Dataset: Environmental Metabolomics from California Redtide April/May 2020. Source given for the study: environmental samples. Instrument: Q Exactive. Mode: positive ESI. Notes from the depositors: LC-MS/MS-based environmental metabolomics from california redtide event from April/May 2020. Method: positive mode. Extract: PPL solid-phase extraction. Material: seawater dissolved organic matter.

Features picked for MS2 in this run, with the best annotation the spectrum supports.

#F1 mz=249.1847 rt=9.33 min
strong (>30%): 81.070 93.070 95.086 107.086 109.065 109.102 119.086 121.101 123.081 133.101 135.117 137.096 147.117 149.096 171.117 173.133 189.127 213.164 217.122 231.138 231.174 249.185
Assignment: Ion formula C16H25O2+; adduct and structure open. Estimated probability 1.00.
Fragment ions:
  249.185: C16H25O2+ (precursor)
  231.174: C16H23O+
  213.164: C16H21+
  189.127: C13H17O+
  173.133: C13H17+
  171.117: C13H15+
  147.117: C11H15+
  119.086: C9H11+
  109.102: C8H13+
  109.065: C7H9O+
  107.086: C8H11+
  95.086: C7H11+
  93.070: C7H9+
  81.070: C6H9+

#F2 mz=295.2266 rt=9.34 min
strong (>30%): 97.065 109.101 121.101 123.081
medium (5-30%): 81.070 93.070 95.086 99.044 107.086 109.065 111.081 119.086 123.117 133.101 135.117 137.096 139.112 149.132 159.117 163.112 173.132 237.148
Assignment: Ion formula C18H31O3+; adduct and structure open. Estimated probability 1.00.
Fragment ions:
  237.148: C14H21O3+
  163.112: C11H15O+
  159.117: C12H15+
  149.132: C11H17+
  139.112: C9H15O+
  123.117: C9H15+
  119.086: C9H11+
  111.081: C7H11O+
  109.101: C8H13+
  109.065: C7H9O+
  107.086: C8H11+
  99.044: C5H7O2+
  97.065: C6H9O+
  95.086: C7H11+
  93.070: C7H9+
  81.070: C6H9+

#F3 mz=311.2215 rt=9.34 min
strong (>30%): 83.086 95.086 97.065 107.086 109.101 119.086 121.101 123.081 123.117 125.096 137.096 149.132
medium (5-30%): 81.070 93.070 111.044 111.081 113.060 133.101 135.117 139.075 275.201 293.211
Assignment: Ion formula C18H31O4+; adduct and structure open. Estimated probability 1.00.
Fragment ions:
  293.211: C18H29O3+
  275.201: C18H27O2+
  149.132: C11H17+
  139.075: C8H11O2+
  125.096: C8H13O+
  123.117: C9H15+
  119.086: C9H11+
  113.060: C6H9O2+
  111.081: C7H11O+
  111.044: C6H7O2+
  109.101: C8H13+
  107.086: C8H11+
  97.065: C6H9O+
  95.086: C7H11+
  93.070: C7H9+
  83.086: C6H11+
  81.070: C6H9+

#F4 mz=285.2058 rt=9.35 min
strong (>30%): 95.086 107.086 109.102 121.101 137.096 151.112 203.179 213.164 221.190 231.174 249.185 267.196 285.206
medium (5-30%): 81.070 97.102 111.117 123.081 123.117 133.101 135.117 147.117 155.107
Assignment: Ion formula C16H29O4+; adduct and structure open. Estimated probability 0.99.
Fragment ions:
  285.206: C16H29O4+ (precursor)
  267.196: C16H27O3+
  249.185: C16H25O2+
  231.174: C16H23O+
  221.190: C15H25O+
  213.164: C16H21+
  203.179: C15H23+
  155.107: C9H15O2+
  151.112: C10H15O+
  147.117: C11H15+
  123.117: C9H15+
  111.117: C8H15+
  109.102: C8H13+
  107.086: C8H11+
  97.102: C7H13+
  95.086: C7H11+
  81.070: C6H9+

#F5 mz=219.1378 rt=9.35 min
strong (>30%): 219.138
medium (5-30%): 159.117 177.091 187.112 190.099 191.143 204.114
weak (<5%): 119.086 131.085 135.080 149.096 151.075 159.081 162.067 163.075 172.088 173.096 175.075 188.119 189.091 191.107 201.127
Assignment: Ion formula C14H19O2+; adduct and structure open. Estimated probability 1.00.
Fragment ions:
  219.138: C14H19O2+ (precursor)
  204.114: C13H16O2+•
  201.127: C14H17O+
  191.143: C13H19O+
  191.107: C12H15O2+
  190.099: C12H14O2+•
  189.091: C12H13O2+
  188.119: C13H16O+•
  187.112: C13H15O+
  177.091: C11H13O2+
  175.075: C11H11O2+
  173.096: C12H13O+
  172.088: C12H12O+•
  163.075: C10H11O2+
  162.067: C10H10O2+•
  159.117: C12H15+
  159.081: C11H11O+
  151.075: C9H11O2+
  131.085: C10H11+
  119.086: C9H11+

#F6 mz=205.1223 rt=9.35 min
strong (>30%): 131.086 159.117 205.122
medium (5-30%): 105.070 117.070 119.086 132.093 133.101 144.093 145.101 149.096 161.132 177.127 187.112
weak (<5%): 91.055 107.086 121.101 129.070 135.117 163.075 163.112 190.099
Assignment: Ion formula C13H17O2+; adduct and structure open. Estimated probability 1.00.
Fragment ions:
  205.122: C13H17O2+ (precursor)
  187.112: C13H15O+
  177.127: C12H17O+
  161.132: C12H17+
  159.117: C12H15+
  145.101: C11H13+
  131.086: C10H11+
  119.086: C9H11+
  117.070: C9H9+
  107.086: C8H11+
  105.070: C8H9+
  91.055: C7H7+

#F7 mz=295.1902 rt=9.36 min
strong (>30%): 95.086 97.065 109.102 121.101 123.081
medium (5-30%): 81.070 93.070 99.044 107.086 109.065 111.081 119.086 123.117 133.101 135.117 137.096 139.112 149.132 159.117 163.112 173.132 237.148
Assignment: Ion formula C17H27O4+; adduct and structure open. Estimated probability 0.99.
Fragment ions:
  237.148: C14H21O3+
  173.132: C13H17+
  163.112: C11H15O+
  159.117: C12H15+
  149.132: C11H17+
  139.112: C9H15O+
  123.117: C9H15+
  119.086: C9H11+
  111.081: C7H11O+
  109.102: C8H13+
  109.065: C7H9O+
  107.086: C8H11+
  99.044: C5H7O2+
  97.065: C6H9O+
  95.086: C7H11+
  93.070: C7H9+
  81.070: C6H9+

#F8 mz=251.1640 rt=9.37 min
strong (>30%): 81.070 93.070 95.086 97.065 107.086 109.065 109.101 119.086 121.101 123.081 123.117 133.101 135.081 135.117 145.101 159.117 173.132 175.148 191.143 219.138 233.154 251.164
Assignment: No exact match. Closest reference: 5-hydroxyculmorin, CC1(C)C(O)CCC2(C)C3C(O)CC2(C)C(O)C31 ([M+H-H2O]+ 237.1849), shifted by +13.9793 (+O -H2). Ion formula C15H23O3+. Suggests CH2 oxidized to a carbonyl. Treat the relationship as a lead only.
Fragment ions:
  251.164: C15H23O3+ (precursor)
  233.154: C15H21O2+
  191.143: C13H19O+
  175.148: C13H19+
  173.132: C13H17+
  159.117: C12H15+
  145.101: C11H13+
  123.117: C9H15+
  119.086: C9H11+
  109.101: C8H13+
  109.065: C7H9O+
  107.086: C8H11+
  97.065: C6H9O+
  95.086: C7H11+
  93.070: C7H9+
  81.070: C6H9+

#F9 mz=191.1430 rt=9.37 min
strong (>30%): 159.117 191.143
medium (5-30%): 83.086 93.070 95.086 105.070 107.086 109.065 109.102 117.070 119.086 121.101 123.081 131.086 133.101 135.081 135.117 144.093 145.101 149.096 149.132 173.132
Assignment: Ion formula C13H19O+; adduct and structure open. Estimated probability 1.00.
Fragment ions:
  191.143: C13H19O+ (precursor)
  173.132: C13H17+
  159.117: C12H15+
  149.132: C11H17+
  145.101: C11H13+
  144.093: C11H12+•
  131.086: C10H11+
  119.086: C9H11+
  117.070: C9H9+
  109.102: C8H13+
  109.065: C7H9O+
  107.086: C8H11+
  105.070: C8H9+
  95.086: C7H11+
  93.070: C7H9+
  83.086: C6H11+

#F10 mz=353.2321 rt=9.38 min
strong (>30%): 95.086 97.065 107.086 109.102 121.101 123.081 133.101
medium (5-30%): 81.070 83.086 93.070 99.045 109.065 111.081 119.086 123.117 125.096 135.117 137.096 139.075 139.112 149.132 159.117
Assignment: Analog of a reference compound (CC1=C(CCC(C)CC(=O)O)C2(C)CCCC(C)(C)C2C(=O)C1); mass difference +31.9898, +O2. So [M+H]+ of C20H32O5. The link is tentative.
Fragment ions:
  159.117: C12H15+
  149.132: C11H17+
  139.112: C9H15O+
  139.075: C8H11O2+
  123.117: C9H15+
  119.086: C9H11+
  109.102: C8H13+
  109.065: C7H9O+
  107.086: C8H11+
  97.065: C6H9O+
  95.086: C7H11+
  93.070: C7H9+
  83.086: C6H11+
  81.070: C6H9+

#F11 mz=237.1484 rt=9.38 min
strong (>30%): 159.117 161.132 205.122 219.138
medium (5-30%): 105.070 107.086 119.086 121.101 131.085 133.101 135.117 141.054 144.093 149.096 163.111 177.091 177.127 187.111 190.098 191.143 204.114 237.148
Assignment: C14H21O3+; most likely C14H20O3 as [M+H]+. No structure assigned. Estimated probability 0.90.
Fragment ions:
  237.148: C14H21O3+ (precursor)
  205.122: C13H17O2+
  191.143: C13H19O+
  187.111: C13H15O+
  177.127: C12H17O+
  177.091: C11H13O2+
  163.111: C11H15O+
  161.132: C12H17+
  159.117: C12H15+
  141.054: C7H9O3+
  131.085: C10H11+
  119.086: C9H11+
  107.086: C8H11+
  105.070: C8H9+

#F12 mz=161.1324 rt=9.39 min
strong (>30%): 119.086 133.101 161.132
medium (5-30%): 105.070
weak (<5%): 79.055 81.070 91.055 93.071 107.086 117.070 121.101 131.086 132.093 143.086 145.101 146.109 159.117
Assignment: Ion formula C12H17+; adduct and structure open. Estimated probability 1.00.
Fragment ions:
  161.132: C12H17+ (precursor)
  131.086: C10H11+
  119.086: C9H11+
  107.086: C8H11+
  105.070: C8H9+
  91.055: C7H7+

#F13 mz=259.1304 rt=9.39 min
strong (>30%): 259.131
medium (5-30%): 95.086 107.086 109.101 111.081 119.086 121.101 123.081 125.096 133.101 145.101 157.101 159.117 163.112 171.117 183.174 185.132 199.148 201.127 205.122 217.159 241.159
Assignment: Ion formula C14H20NaO3+; adduct and structure open. This ion alone may not settle the call. Estimated probability 0.95.
Fragment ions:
  259.131: C14H20NaO3+ (precursor)
  205.122: C13H17O2+
  201.127: C14H17O+
  185.132: C14H17+
  171.117: C13H15+
  163.112: C11H15O+
  159.117: C12H15+
  157.101: C12H13+
  145.101: C11H13+
  125.096: C8H13O+
  119.086: C9H11+
  111.081: C7H11O+
  109.101: C8H13+
  107.086: C8H11+
  95.086: C7H11+

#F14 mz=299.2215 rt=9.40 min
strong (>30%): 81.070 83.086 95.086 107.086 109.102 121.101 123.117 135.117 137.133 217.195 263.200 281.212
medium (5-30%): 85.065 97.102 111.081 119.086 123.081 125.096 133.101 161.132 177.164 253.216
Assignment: C17H31O4+; most likely C17H30O4 as [M+H]+. No structure assigned. Estimated probability 0.85.
Fragment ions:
  281.212: C17H29O3+
  263.200: C17H27O2+
  253.216: C16H29O2+
  217.195: C16H25+
  177.164: C13H21+
  161.132: C12H17+
  137.133: C10H17+
  125.096: C8H13O+
  123.117: C9H15+
  119.086: C9H11+
  111.081: C7H11O+
  109.102: C8H13+
  107.086: C8H11+
  97.102: C7H13+
  95.086: C7H11+
  85.065: C5H9O+
  83.086: C6H11+
  81.070: C6H9+

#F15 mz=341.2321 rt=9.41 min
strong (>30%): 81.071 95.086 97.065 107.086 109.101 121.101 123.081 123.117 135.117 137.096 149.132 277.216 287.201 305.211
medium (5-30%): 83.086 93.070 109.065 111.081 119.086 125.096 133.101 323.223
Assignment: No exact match. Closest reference: FA 18:2;O3 ([M+H-H2O]+ 311.2217), shifted by +30.0106 (+CH2O). Ion formula C19H33O5+. The link is tentative.
Fragment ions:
  323.223: C19H31O4+
  305.211: C19H29O3+
  287.201: C19H27O2+
  149.132: C11H17+
  125.096: C8H13O+
  123.117: C9H15+
  119.086: C9H11+
  111.081: C7H11O+
  109.101: C8H13+
  109.065: C7H9O+
  107.086: C8H11+
  97.065: C6H9O+
  95.086: C7H11+
  93.070: C7H9+
  83.086: C6H11+
  81.071: C6H9+

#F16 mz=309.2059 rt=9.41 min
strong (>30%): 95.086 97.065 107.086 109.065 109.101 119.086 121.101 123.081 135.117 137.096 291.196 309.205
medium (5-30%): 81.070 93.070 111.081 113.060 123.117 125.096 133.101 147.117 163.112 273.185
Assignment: Ion formula C18H29O4+; adduct and structure open. Estimated probability 0.98.
Fragment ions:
  309.205: C18H29O4+ (precursor)
  291.196: C18H27O3+
  273.185: C18H25O2+
  163.112: C11H15O+
  147.117: C11H15+
  125.096: C8H13O+
  123.117: C9H15+
  119.086: C9H11+
  113.060: C6H9O2+
  111.081: C7H11O+
  109.101: C8H13+
  109.065: C7H9O+
  107.086: C8H11+
  97.065: C6H9O+
  95.086: C7H11+
  93.070: C7H9+
  81.070: C6H9+

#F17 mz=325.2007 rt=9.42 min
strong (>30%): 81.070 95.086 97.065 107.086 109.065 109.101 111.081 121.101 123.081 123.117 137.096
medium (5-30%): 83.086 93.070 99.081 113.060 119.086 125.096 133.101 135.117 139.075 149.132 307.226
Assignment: Tentative composition C18H29O5+. Estimated probability 0.76.
Fragment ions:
  149.132: C11H17+
  139.075: C8H11O2+
  125.096: C8H13O+
  123.117: C9H15+
  119.086: C9H11+
  113.060: C6H9O2+
  111.081: C7H11O+
  109.101: C8H13+
  109.065: C7H9O+
  107.086: C8H11+
  99.081: C6H11O+
  97.065: C6H9O+
  95.086: C7H11+
  93.070: C7H9+
  83.086: C6H11+
  81.070: C6H9+

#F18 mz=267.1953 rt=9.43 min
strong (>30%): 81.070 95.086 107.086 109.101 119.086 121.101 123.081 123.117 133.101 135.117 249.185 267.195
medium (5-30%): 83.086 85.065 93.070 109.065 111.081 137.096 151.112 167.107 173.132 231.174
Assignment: Ion formula C16H27O3+; adduct and structure open. Estimated probability 0.97.
Fragment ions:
  267.195: C16H27O3+ (precursor)
  249.185: C16H25O2+
  173.132: C13H17+
  167.107: C10H15O2+
  151.112: C10H15O+
  123.117: C9H15+
  119.086: C9H11+
  111.081: C7H11O+
  109.101: C8H13+
  109.065: C7H9O+
  107.086: C8H11+
  95.086: C7H11+
  93.070: C7H9+
  85.065: C5H9O+
  83.086: C6H11+
  81.070: C6H9+

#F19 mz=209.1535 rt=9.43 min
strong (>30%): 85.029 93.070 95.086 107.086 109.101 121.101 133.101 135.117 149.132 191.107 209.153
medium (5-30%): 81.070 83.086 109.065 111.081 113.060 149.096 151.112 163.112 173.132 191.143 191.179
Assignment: Ion formula C13H21O2+; adduct and structure open. Estimated probability 1.00.
Fragment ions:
  209.153: C13H21O2+ (precursor)
  191.143: C13H19O+
  173.132: C13H17+
  163.112: C11H15O+
  151.112: C10H15O+
  149.132: C11H17+
  113.060: C6H9O2+
  111.081: C7H11O+
  109.101: C8H13+
  109.065: C7H9O+
  107.086: C8H11+
  95.086: C7H11+
  93.070: C7H9+
  85.029: C4H5O2+
  83.086: C6H11+
  81.070: C6H9+

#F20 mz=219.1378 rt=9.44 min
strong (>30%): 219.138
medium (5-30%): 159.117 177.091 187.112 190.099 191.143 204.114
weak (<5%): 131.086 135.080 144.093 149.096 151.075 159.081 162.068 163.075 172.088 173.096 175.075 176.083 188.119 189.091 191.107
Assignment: Ion formula C14H19O2+; adduct and structure open. Estimated probability 1.00.
Fragment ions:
  219.138: C14H19O2+ (precursor)
  204.114: C13H16O2+•
  191.143: C13H19O+
  191.107: C12H15O2+
  190.099: C12H14O2+•
  189.091: C12H13O2+
  188.119: C13H16O+•
  187.112: C13H15O+
  177.091: C11H13O2+
  175.075: C11H11O2+
  173.096: C12H13O+
  172.088: C12H12O+•
  163.075: C10H11O2+
  159.117: C12H15+
  159.081: C11H11O+
  151.075: C9H11O2+
  131.086: C10H11+

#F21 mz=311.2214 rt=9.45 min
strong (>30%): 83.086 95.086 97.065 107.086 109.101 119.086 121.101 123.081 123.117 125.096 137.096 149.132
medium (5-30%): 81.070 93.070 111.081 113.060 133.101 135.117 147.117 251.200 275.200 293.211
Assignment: Ion formula C18H31O4+; adduct and structure open. Estimated probability 1.00.
Fragment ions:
  149.132: C11H17+
  147.117: C11H15+
  125.096: C8H13O+
  123.117: C9H15+
  119.086: C9H11+
  113.060: C6H9O2+
  111.081: C7H11O+
  109.101: C8H13+
  107.086: C8H11+
  97.065: C6H9O+
  95.086: C7H11+
  93.070: C7H9+
  83.086: C6H11+
  81.070: C6H9+

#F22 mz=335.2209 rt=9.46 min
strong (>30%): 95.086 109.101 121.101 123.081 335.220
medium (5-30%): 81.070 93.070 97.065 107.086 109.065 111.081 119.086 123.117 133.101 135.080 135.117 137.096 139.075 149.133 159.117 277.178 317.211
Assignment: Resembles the [M+H-H2O]+ spectrum of FA 18:3;O2 (m/z 293.2111); the precursor differs by +C2H2O. That gives C20H31O4+. The formula is firmer than the structure.
Fragment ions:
  335.220: C20H31O4+ (precursor)
  317.211: C20H29O3+
  159.117: C12H15+
  139.075: C8H11O2+
  123.117: C9H15+
  119.086: C9H11+
  111.081: C7H11O+
  109.101: C8H13+
  109.065: C7H9O+
  107.086: C8H11+
  97.065: C6H9O+
  95.086: C7H11+
  93.070: C7H9+
  81.070: C6H9+

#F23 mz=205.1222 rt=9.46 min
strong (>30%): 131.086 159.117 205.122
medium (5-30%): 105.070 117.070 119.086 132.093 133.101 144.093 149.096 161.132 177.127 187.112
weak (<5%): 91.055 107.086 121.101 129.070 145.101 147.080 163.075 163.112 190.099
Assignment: Ion formula C13H17O2+; adduct and structure open. Estimated probability 1.00.
Fragment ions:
  205.122: C13H17O2+ (precursor)
  187.112: C13H15O+
  177.127: C12H17O+
  161.132: C12H17+
  159.117: C12H15+
  145.101: C11H13+
  144.093: C11H12+•
  131.086: C10H11+
  119.086: C9H11+
  117.070: C9H9+
  107.086: C8H11+
  105.070: C8H9+
  91.055: C7H7+

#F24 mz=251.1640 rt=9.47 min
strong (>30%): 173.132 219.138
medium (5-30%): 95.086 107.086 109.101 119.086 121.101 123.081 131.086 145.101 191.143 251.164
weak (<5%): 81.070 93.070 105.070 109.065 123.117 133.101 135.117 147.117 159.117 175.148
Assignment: C15H23O3+; most likely C15H22O3 as [M+H]+. No structure assigned. Estimated probability 0.93.
Fragment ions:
  251.164: C15H23O3+ (precursor)
  219.138: C14H19O2+
  191.143: C13H19O+
  173.132: C13H17+
  145.101: C11H13+
  131.086: C10H11+
  119.086: C9H11+
  109.101: C8H13+
  107.086: C8H11+
  95.086: C7H11+
Ranked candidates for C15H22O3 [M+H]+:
  C=C1C2CCC(C)(C)C1CCC(=O)C2C(=O)OC (0.06)
  3-(2-adamantyl)-2-(methoxymethyl)prop-2-enoic acid, COCC(=CC1C2CC3CC(C2)CC1C3)C(=O)O (0.04)
  something else (0.90)

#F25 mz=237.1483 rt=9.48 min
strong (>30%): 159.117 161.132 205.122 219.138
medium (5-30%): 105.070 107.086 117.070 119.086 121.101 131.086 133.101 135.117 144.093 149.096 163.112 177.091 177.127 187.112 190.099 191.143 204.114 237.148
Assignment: C14H21O3+; most likely C14H20O3 as [M+H]+. No structure assigned. Estimated probability 0.90.
Fragment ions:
  237.148: C14H21O3+ (precursor)
  219.138: C14H19O2+
  205.122: C13H17O2+
  204.114: C13H16O2+•
  191.143: C13H19O+
  187.112: C13H15O+
  177.127: C12H17O+
  177.091: C11H13O2+
  163.112: C11H15O+
  161.132: C12H17+
  159.117: C12H15+
  131.086: C10H11+
  119.086: C9H11+
  117.070: C9H9+
  107.086: C8H11+
  105.070: C8H9+
